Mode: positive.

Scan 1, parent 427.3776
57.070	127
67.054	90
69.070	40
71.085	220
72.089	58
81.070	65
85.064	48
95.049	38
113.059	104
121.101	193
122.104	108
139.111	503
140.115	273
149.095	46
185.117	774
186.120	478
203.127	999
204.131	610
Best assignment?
Likely formula C26H50O4 ([M+H]+, ion C26H51O4+). (p = 0.99). Retention 1472 s.
Structure candidates for C26H50O4 [M+H]+, most likely first: bis (2ethylhexyl) sebacate, CCCCC(CC)COC(=O)CCCCCCCCC(=O)OCC(CC)CCCC (0.10); Dioctyl sebacate, CCCCCCCCOC(=O)CCCCCCCCC(=O)OCCCCCCCC (0.10); bis(6-methylheptyl) decanedioate, CC(C)CCCCCOC(=O)CCCCCCCCC(=O)OCCCCCC(C)C (0.03); other (0.77)

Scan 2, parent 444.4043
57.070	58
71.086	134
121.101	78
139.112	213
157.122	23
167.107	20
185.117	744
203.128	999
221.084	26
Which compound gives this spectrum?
Composition C26H54NO4+; not identified further. Likely class: Fatty Acyls. (p = 1.00). Retention 1472 s.

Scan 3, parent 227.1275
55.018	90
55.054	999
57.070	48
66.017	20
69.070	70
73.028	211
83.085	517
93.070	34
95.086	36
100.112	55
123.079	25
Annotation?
Likely formula C12H18O4 ([M+H]+, ion C12H19O4+). (p = 0.98). Retention 1472 s.
Structure candidates for C12H18O4 [M+H]+, most likely first: 1,6-Bis(acryloyloxy)hexane, C=CC(=O)OCCCCCCOC(=O)C=C (0.49); (3-methyl-5-prop-2-enoyloxypentyl) prop-2-enoate, C=CC(=O)OCCC(C)CCOC(=O)C=C (0.07); 2-prop-2-enoyloxyhexyl prop-2-enoate, C=CC(=O)OCC(CCCC)OC(=O)C=C (0.04); 5-prop-2-enoyloxyhexyl prop-2-enoate, C=CC(=O)OCCCCC(C)OC(=O)C=C (0.04); other (0.36)

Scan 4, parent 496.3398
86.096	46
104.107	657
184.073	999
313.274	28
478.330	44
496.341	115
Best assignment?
lysophosphatidylcholine; LPC 16:0; C24H50NO7P; [M+H]+. Retention 1473 s.

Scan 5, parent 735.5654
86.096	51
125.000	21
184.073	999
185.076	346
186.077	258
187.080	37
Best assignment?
Unknown. Retention 1473 s.

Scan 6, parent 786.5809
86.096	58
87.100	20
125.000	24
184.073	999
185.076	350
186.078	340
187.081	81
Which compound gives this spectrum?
Unassigned. Retention 1474 s.

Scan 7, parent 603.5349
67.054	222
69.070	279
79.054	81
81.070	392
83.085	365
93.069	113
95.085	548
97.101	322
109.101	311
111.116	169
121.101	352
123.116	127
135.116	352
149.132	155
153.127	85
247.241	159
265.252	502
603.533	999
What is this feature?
Likely formula C39H72O5 ([M+H-H2O]+, ion C39H71O4+). (p = 0.92). Retention 1474 s.

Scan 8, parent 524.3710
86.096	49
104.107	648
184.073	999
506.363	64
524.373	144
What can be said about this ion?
Fragments are those of a lysophosphatidylcholine. Mass fits LPC 18:0, C26H54NO7P, as [M+H]+. Retention 1474 s.

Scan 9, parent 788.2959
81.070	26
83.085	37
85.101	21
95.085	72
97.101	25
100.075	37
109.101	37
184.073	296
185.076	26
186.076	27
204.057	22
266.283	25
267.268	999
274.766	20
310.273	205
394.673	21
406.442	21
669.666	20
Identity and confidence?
No annotation. Retention 1474 s.

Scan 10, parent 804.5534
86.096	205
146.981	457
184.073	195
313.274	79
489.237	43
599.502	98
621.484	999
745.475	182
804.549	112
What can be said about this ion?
Likely formula C44H80NO8P ([M+Na]+, ion C44H80NNaO8P+). (p = 0.94). Retention 1475 s.

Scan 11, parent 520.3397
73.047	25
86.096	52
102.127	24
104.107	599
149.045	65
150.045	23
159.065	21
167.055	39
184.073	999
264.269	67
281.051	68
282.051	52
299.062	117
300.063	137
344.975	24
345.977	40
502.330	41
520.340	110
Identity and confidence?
Level 3: LPC 18:2 | C26H50NO7P | [M+H]+. Retention 1475 s.

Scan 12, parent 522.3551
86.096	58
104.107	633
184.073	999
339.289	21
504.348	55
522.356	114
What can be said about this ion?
lysophosphatidylcholine; LPC 18:1; C26H52NO7P; [M+H]+. The chain is known only by its carbons and double bonds. Retention 1475 s.

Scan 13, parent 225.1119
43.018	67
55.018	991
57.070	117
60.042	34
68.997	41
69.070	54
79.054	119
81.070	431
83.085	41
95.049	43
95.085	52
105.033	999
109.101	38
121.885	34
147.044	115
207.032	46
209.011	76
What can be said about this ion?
Likely formula C12H16O4 ([M+H]+, ion C12H17O4+). (p = 0.92). Retention 1477 s.
Structure candidates for C12H16O4 [M+H]+, most likely first: (2-prop-2-enoyloxycyclohexyl) prop-2-enoate, C=CC(=O)OC1CCCCC1OC(=O)C=C (0.08); (4-prop-2-enoyloxycyclohexyl) prop-2-enoate, C=CC(=O)OC1CCC(OC(=O)C=C)CC1 (0.08); (3-prop-2-enoyloxycyclohexyl) prop-2-enoate, C=CC(=O)OC1CCCC(OC(=O)C=C)C1 (0.03); other (0.81)

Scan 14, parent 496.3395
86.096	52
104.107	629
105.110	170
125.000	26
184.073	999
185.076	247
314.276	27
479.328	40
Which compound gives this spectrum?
Level 3: LPC 16:0 | C24H50NO7P | [M+H]+. Retention 1478 s.

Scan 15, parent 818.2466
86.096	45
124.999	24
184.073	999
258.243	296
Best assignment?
No confident match or formula. Retention 1479 s.

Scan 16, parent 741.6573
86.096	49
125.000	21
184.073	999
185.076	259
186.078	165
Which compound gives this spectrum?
Unknown. Retention 1480 s.

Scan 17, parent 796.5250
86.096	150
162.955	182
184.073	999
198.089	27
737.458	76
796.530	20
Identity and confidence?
No confident match or formula. Retention 1481 s.

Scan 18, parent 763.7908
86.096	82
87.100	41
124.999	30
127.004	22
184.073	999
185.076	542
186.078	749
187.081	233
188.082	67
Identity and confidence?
Not annotated. Retention 1481 s.

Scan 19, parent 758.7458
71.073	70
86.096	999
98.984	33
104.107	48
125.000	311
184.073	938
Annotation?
No confident match or formula. Retention 1481 s.

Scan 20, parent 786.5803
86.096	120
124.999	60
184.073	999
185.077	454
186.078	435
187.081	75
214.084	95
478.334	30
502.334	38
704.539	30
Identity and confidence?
Unknown. Retention 1481 s.

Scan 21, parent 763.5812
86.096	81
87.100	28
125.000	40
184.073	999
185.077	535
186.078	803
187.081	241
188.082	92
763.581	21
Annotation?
No confident match or formula. Retention 1482 s.

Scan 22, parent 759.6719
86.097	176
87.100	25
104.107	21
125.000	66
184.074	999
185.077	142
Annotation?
No confident match or formula. Retention 1483 s.

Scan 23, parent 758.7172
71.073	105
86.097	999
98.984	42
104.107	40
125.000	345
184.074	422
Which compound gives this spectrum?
Not annotated. Retention 1486 s.

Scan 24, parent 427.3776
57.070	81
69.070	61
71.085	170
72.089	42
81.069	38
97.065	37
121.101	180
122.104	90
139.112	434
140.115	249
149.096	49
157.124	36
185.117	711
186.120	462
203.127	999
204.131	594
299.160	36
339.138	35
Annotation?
Likely formula C26H50O4 ([M+H]+, ion C26H51O4+). Likely class: Fatty Acyls. (p = 0.99). Retention 1488 s.
Structure candidates for C26H50O4 [M+H]+, most likely first: bis (2ethylhexyl) sebacate, CCCCC(CC)COC(=O)CCCCCCCCC(=O)OCC(CC)CCCC (0.10); Dioctyl sebacate, CCCCCCCCOC(=O)CCCCCCCCC(=O)OCCCCCCCC (0.10); bis(6-methylheptyl) decanedioate, CC(C)CCCCCOC(=O)CCCCCCCCC(=O)OCCCCCC(C)C (0.03); other (0.77)

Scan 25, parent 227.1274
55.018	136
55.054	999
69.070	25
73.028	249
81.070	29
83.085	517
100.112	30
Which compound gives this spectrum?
Likely formula C12H18O4 ([M+H]+, ion C12H19O4+). (p = 0.99). Retention 1488 s.
Structure candidates for C12H18O4 [M+H]+, most likely first: 1,6-Bis(acryloyloxy)hexane, C=CC(=O)OCCCCCCOC(=O)C=C (0.49); (3-methyl-5-prop-2-enoyloxypentyl) prop-2-enoate, C=CC(=O)OCCC(C)CCOC(=O)C=C (0.07); 2-prop-2-enoyloxyhexyl prop-2-enoate, C=CC(=O)OCC(CCCC)OC(=O)C=C (0.04); 5-prop-2-enoyloxyhexyl prop-2-enoate, C=CC(=O)OCCCCC(C)OC(=O)C=C (0.04); other (0.36)

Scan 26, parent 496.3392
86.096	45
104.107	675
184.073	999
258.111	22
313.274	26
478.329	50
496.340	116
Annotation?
Lipid: LPC 16:0 (C24H50NO7P, [M+H]+). Retention 1490 s.

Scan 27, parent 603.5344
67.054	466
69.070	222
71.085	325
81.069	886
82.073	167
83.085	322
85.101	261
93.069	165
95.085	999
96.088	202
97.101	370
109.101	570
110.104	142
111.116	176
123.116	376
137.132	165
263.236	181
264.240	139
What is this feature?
Composition C39H71O4+; not identified further. Likely class: Glycerolipids. (p = 0.99). Retention 1490 s.

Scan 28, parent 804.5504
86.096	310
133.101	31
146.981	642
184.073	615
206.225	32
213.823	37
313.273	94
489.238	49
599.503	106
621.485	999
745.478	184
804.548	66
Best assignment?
Likely formula C44H80NO8P ([M+Na]+, ion C44H80NNaO8P+). (p = 0.92). Retention 1491 s.

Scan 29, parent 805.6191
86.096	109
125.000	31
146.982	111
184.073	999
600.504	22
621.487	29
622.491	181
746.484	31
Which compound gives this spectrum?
Unknown. Retention 1491 s.

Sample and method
Species: Homo sapiens
Instrument: Orbitrap Eclipse
This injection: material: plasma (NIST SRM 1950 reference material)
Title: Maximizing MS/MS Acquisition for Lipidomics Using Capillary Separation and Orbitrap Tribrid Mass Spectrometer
